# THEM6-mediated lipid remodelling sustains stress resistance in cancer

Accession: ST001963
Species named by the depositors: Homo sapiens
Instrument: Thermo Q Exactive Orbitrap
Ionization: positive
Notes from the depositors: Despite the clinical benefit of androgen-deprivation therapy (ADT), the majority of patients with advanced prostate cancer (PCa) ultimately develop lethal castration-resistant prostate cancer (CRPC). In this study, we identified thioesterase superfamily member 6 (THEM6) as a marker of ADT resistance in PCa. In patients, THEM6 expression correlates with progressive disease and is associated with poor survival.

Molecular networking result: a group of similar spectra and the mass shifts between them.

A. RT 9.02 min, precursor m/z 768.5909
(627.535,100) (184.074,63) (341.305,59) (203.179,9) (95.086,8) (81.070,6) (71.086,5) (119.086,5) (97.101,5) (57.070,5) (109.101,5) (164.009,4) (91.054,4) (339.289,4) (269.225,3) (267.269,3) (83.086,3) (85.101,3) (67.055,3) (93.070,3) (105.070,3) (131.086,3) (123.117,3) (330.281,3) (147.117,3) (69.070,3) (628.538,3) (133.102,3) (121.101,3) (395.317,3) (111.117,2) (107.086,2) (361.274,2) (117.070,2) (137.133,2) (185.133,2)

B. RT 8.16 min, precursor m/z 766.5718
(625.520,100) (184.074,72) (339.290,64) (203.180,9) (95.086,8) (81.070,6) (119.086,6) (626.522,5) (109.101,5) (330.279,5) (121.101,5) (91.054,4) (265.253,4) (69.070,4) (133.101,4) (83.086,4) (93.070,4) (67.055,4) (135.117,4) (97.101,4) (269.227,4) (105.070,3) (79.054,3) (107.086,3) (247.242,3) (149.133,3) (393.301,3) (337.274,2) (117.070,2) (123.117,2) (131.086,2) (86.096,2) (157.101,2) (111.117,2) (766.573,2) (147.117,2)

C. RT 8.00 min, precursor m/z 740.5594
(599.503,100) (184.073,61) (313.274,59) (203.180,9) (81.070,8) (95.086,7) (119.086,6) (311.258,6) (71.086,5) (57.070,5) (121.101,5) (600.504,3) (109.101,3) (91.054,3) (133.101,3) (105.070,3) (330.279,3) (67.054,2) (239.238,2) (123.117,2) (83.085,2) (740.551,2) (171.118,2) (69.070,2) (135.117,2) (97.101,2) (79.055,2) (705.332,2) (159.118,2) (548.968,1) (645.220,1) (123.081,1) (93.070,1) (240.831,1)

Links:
B vs C: delta m/z 26.012, +C2H2
A vs C: delta m/z 28.031, +C2H4

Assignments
C: ether phosphatidylcholine; PC O-34:4; C42H78NO7P; [M+H]+.
B: ether phosphatidylcholine; PC O-36:5; C44H80NO7P; [M+H]+.
A: [M+H]+ of PC O-36:4, C44H82NO7P (rule-based lipid annotation).
